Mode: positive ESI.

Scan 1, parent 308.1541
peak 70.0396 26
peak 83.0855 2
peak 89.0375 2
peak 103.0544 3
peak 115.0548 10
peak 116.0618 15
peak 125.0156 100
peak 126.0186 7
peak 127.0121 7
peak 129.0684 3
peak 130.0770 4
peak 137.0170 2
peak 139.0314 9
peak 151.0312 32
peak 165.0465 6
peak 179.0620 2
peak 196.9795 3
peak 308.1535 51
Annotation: [M+H]+ of Tebuconazole (C16H22ClN3O); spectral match. CC(C)(C)C(O)(CCc1ccc(Cl)cc1)Cn1cncn1. Class: Benzene and substituted derivatives. tR 3.2 min.

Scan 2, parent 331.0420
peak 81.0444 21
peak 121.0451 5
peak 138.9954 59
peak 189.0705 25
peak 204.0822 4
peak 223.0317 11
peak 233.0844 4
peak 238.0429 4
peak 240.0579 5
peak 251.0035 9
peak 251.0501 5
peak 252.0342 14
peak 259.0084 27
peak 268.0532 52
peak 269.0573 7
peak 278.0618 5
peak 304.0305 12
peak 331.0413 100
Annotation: [M+H]+, C17H12Cl2N2O, OC(c1ccc(Cl)cc1)(c1cncnc1)c1ccccc1Cl, Fenarimol [level 2]. (Benzene and substituted derivatives). tR 3.3 min.

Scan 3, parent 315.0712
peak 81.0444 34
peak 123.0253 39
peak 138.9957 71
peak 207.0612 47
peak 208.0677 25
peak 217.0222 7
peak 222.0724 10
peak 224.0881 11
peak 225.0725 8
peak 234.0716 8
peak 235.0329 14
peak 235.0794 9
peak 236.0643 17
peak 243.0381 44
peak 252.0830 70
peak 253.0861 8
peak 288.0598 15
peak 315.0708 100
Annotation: Neutral formula C17H12ClFN2O ([M+H]+); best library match Nuarimol, SMILES OC(c1ccc(F)cc1)(c1cncnc1)c1ccccc1Cl. tR 3.3 min.

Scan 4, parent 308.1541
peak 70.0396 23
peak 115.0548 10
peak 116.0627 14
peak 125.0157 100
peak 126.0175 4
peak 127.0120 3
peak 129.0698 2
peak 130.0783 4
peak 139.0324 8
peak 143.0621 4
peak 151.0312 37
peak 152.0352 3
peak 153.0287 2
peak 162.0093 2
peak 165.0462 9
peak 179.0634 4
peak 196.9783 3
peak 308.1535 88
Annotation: Neutral formula C16H22ClN3O ([M+H]+); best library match Tebuconazole, SMILES CC(C)(C)C(O)(CCc1ccc(Cl)cc1)Cn1cncn1. Compound class: Benzene and substituted derivatives. tR 3.2 min.

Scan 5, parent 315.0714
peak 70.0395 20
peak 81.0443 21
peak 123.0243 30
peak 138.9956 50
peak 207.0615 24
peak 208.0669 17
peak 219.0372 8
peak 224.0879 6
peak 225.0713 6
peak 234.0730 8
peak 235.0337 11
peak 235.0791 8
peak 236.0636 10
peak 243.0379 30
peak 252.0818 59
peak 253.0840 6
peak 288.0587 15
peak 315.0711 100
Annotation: [M+H]+ of Nuarimol (C17H12ClFN2O); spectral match. OC(c1ccc(F)cc1)(c1cncnc1)c1ccccc1Cl. tR 3.4 min.

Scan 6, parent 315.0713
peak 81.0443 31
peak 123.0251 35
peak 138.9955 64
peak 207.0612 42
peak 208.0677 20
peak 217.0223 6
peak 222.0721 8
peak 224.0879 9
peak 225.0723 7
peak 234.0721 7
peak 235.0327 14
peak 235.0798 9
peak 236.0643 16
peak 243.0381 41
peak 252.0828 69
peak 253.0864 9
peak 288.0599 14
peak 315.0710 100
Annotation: Fragments: 252.0828 C16H11FNO+, 243.0381 C15H9ClF+, 207.0612 C15H8F+, 138.9955 C7H4ClO+, 123.0251 C7H4FO+, 81.0443 C4H5N2+. Neutral formula C17H12ClFN2O ([M+H]+); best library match Nuarimol, SMILES OC(c1ccc(F)cc1)(c1cncnc1)c1ccccc1Cl. tR 3.3 min.

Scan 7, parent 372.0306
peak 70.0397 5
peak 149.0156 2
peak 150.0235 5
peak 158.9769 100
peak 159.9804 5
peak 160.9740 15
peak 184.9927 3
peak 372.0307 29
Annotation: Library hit: Tetraconazole; C13H11Cl2F4N3O; [M+H]+; FC(F)C(F)(F)OCC(Cn1cncn1)c1ccc(Cl)cc1Cl. tR 3.4 min.

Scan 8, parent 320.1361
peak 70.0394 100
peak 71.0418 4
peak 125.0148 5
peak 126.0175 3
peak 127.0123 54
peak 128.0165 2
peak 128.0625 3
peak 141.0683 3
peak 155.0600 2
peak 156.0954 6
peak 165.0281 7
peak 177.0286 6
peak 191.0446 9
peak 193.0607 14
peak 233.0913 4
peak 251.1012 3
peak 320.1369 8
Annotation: No confident match or formula. tR 3.2 min.

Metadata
Instrument: maXis
Sample metadata: material: pesticide standard mix 6; method: LC-MS/MS, qTOF maXis II HD; run type: standard
Study: Pesticide standards on the qTOF Maxis II HD in positive and negative ionisation mode. Collected for the EU project 3D-Plant2Cells
Keywords: Standards, Pesticides
Repository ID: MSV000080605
